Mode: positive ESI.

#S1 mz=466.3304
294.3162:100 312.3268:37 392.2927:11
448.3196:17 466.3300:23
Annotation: Fragments: 448.3196 C23H47NO5P+, 392.2927 C20H43NO4P+, 312.3268 C20H42NO+, 294.3162 C20H40N+. C23H49NO6P+; most likely C23H48NO6P as [M+H]+. No structure assigned. Class: Glycerophospholipids. RT 632 s.

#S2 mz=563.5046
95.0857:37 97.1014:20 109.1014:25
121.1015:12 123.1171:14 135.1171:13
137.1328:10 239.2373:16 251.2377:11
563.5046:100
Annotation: Peaks explained: 109.1014 C8H13+, 95.0857 C7H11+. The ion is C36H67O4+. Class: Glycerolipids. RT 993 s.

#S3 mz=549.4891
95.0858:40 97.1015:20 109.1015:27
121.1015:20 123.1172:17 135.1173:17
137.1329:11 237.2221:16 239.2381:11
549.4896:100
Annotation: Fragments: 135.1173 C10H15+, 123.1172 C9H15+, 121.1015 C9H13+, 109.1015 C8H13+, 97.1015 C7H13+, 95.0858 C7H11+. The ion is C35H65O4+. Class: Glycerolipids. RT 913 s.

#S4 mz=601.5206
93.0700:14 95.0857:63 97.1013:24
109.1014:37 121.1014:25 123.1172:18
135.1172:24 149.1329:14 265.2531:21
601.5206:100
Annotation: C39H69O4+; most likely C39H70O5 as [M+H-H2O]+. No structure assigned. Class: Glycerolipids. RT 943 s.

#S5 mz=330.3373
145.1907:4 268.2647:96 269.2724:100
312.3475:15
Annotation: The ion is C20H44NO2+. RT 936 s.

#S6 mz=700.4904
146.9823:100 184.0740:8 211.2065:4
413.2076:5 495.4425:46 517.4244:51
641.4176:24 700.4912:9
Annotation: Tentative: PC 28:0 (C36H72NO8P, [M+Na]+). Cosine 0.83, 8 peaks. RT 963 s.

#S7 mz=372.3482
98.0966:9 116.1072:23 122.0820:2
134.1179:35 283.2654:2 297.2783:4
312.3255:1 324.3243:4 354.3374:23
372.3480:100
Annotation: C22H46NO3+; most likely C22H45NO3 as [M+H]+. No structure assigned. Class: Fatty Acyls. RT 581 s.
Candidates for C22H45NO3 [M+H]+, with the chance of each: 47% N,N-bis(2-hydroxypropyl)hexadecanamide, CCCCCCCCCCCCCCCC(=O)N(CC(C)O)CC(C)O; 53% something else

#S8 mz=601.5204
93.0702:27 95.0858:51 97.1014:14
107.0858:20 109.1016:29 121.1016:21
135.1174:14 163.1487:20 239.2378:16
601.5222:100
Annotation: C39H69O4+; most likely C39H70O5 as [M+H-H2O]+. No structure assigned. Class: Glycerolipids. RT 969 s.

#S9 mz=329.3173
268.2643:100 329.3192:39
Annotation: The ion is C19H41N2O2+. RT 676 s.
Candidates for C19H40N2O2 [M+H]+, with the chance of each: 37% N,N-dimethyl-3-(tetradecanoylamino)propan-1-amine oxide, CCCCCCCCCCCCCC(=O)NCCC[N+](C)(C)[O-]; 63% something else

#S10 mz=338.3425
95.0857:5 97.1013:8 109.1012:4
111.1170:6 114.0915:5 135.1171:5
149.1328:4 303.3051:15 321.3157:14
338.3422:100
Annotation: [M+H]+ of FA 22:1 amide, C22H43NO; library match, given at the level the spectrum supports. RT 868 s.

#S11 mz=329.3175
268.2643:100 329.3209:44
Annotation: The ion is C19H41N2O2+. RT 641 s.
Candidates for C19H40N2O2 [M+H]+, with the chance of each: 28% N,N-dimethyl-3-(tetradecanoylamino)propan-1-amine oxide, CCCCCCCCCCCCCC(=O)NCCC[N+](C)(C)[O-]; 72% something else

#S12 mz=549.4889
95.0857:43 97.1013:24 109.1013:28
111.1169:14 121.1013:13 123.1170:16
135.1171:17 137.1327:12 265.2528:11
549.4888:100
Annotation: The ion is C35H65O4+. Class: Glycerolipids. RT 883 s.

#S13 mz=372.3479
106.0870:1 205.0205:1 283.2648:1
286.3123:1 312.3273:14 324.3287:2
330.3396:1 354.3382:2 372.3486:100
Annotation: The ion is C22H46NO3+. RT 757 s.
Candidates for C22H45NO3 [M+H]+, with the chance of each: 24% N,N-bis(2-hydroxyethyl)octadec-9-en-1-amine oxide, CCCCCCCCC=CCCCCCCCC[N+]([O-])(CCO)CCO; 76% something else

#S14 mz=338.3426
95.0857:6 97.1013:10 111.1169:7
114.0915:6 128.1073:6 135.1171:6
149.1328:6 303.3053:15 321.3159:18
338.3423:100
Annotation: Neutral losses: H3N (ammonia) to 321.3159. [M+H]+ of FA 22:1 amide, C22H43NO; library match, given at the level the spectrum supports. Compound class: fatty acid amide. RT 857 s.

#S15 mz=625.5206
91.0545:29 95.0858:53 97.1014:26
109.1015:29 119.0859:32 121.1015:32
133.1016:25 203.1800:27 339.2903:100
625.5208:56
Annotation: C41H69O4+; most likely C41H70O5 as [M+H-H2O]+. No structure assigned. Class: Glycerolipids. RT 924 s.

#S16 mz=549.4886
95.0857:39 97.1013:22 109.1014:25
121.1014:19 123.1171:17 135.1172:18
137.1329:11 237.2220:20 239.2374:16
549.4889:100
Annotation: C35H65O4+; most likely C35H66O5 as [M+H-H2O]+. No structure assigned. Class: Glycerolipids. RT 922 s.

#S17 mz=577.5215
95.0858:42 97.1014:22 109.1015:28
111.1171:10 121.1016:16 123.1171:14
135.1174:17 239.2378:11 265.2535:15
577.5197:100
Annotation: Assigned ions: 265.2535 C18H33O+, 135.1174 C10H15+, 121.1016 C9H13+, 109.1015 C8H13+, 97.1014 C7H13+, 95.0858 C7H11+. The ion is C37H69O4+. Class: Glycerolipids. RT 932 s.

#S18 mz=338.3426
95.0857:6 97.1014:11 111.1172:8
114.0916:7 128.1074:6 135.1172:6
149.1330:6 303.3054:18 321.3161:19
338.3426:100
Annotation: Assigned ions: 321.3161 C22H41O+, 303.3054 C22H39+. [M+H]+ of FA 22:1 amide, C22H43NO; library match, given at the level the spectrum supports. Compound class: fatty acid amide. RT 847 s.

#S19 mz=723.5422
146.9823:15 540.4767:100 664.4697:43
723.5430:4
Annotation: Lipid SM 34:2;O2 (C39H77N2O6P, [M+Na]+); chains and positions are not fixed. RT 990 s.

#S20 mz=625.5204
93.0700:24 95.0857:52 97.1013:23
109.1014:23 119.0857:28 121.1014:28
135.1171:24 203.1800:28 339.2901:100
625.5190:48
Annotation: Fragment formulas: 339.2901 C21H39O3+, 203.1800 C15H23+, 121.1014 C9H13+, 119.0857 C9H11+, 95.0857 C7H11+, 93.0700 C7H9+. C41H69O4+; most likely C41H70O5 as [M+H-H2O]+. No structure assigned. Class: Glycerolipids. RT 934 s.

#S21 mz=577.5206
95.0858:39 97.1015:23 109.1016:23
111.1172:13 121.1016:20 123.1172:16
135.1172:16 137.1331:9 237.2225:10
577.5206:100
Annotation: Fragments: 121.1016 C9H13+, 109.1016 C8H13+, 97.1015 C7H13+, 95.0858 C7H11+. The ion is C37H69O4+. Class: Glycerolipids. RT 942 s.

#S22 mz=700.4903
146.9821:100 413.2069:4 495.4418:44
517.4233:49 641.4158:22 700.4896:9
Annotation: Losses: C5H14NO4P (phosphocholine) to 517.4233. Level 3: C36H72NO8P | [M+Na]+ | PC 28:0 or isomer. Sum composition; the individual chains are not resolved. Class: phosphatidylcholine. RT 972 s.

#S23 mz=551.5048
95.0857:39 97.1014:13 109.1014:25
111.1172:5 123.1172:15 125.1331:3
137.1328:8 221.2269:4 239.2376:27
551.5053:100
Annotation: The ion is C35H67O4+. RT 997 s.

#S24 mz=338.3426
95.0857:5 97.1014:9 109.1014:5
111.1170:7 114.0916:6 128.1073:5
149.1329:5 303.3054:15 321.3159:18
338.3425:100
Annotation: Losses: H3N (ammonia) to 321.3159. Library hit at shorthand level: FA 22:1 amide | C22H43NO | [M+H]+. Class: fatty acid amide. RT 827 s.

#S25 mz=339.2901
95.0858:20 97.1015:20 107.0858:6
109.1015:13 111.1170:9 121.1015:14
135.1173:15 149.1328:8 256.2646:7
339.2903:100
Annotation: Fragment formulas: 135.1173 C10H15+, 121.1015 C9H13+, 111.1170 C8H15+, 109.1015 C8H13+, 97.1015 C7H13+, 95.0858 C7H11+. The ion is C21H39O3+. RT 940 s.

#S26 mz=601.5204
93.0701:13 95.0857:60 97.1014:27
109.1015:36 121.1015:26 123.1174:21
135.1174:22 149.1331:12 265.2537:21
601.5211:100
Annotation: C39H69O4+; most likely C39H70O5 as [M+H-H2O]+. No structure assigned. RT 935 s.

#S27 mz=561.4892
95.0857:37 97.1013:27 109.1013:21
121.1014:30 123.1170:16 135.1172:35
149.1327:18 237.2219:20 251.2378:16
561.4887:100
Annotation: The ion is C36H65O4+. RT 889 s.

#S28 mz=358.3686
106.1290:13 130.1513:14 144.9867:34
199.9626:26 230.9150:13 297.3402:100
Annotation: The ion is C22H48NO2+. RT 732 s.

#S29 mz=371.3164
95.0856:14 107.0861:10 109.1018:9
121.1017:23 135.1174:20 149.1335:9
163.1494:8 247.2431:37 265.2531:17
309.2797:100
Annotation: C22H43O4+; most likely C22H42O4 as [M+H]+. No structure assigned. Class: Fatty Acyls. RT 646 s.
Candidates for C22H42O4 [M+H]+, with the chance of each: 48% 2-(2-hydroxyethoxy)ethyl (Z)-octadec-9-enoate, CCCCCCCCC=CCCCCCCCC(=O)OCCOCCO; 52% something else

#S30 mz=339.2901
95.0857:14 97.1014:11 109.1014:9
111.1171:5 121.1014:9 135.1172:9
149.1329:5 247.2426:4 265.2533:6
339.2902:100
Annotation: Fragments: 97.1014 C7H13+, 95.0857 C7H11+. The ion is C21H39O3+. Possibly formed in the source. RT 958 s.

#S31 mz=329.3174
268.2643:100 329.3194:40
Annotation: The ion is C19H41N2O2+. RT 725 s.
Candidates for C19H40N2O2 [M+H]+, with the chance of each: 37% N,N-dimethyl-3-(tetradecanoylamino)propan-1-amine oxide, CCCCCCCCCCCCCC(=O)NCCC[N+](C)(C)[O-]; 63% something else

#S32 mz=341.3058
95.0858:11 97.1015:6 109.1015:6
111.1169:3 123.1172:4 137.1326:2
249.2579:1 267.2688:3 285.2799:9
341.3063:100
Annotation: The ion is C21H41O3+. RT 718 s.

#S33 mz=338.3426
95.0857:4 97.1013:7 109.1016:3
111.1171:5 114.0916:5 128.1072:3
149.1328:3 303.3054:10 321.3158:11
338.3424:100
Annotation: Lipid FA 22:1 amide (C22H43NO, [M+H]+), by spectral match. Double-bond position and branching are not determined. RT 817 s.

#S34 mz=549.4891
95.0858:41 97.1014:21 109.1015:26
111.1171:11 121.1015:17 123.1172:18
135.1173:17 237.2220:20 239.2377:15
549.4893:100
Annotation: Fragment formulas: 237.2220 C16H29O+, 123.1172 C9H15+, 121.1015 C9H13+, 109.1015 C8H13+, 97.1014 C7H13+, 95.0858 C7H11+. C35H65O4+; most likely C35H66O5 as [M+H-H2O]+. No structure assigned. Class: Glycerolipids. RT 892 s.

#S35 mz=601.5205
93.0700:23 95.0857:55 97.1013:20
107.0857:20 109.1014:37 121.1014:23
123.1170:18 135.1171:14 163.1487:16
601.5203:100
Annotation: C39H69O4+; most likely C39H70O5 as [M+H-H2O]+. No structure assigned. Class: Glycerolipids. RT 959 s.

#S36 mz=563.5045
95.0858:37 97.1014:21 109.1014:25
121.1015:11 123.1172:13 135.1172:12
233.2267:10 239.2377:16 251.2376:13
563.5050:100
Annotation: Fragment formulas: 109.1014 C8H13+, 95.0858 C7H11+. The ion is C36H67O4+. Class: Glycerolipids. RT 1002 s.

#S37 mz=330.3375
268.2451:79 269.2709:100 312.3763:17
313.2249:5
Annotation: The ion is C20H44NO2+. RT 857 s.

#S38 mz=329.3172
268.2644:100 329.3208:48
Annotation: The ion is C19H41N2O2+. RT 787 s.
Candidates for C19H40N2O2 [M+H]+, with the chance of each: 37% N,N-dimethyl-3-(tetradecanoylamino)propan-1-amine oxide, CCCCCCCCCCCCCC(=O)NCCC[N+](C)(C)[O-]; 63% something else

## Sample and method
Species: Homo sapiens
Instrument: LTQ Orbitrap Velos
Material: cells
Time: 48 h
Strain: HEK293T
Treatment: viral protein NSP5 C145A mutant plasmid
Study: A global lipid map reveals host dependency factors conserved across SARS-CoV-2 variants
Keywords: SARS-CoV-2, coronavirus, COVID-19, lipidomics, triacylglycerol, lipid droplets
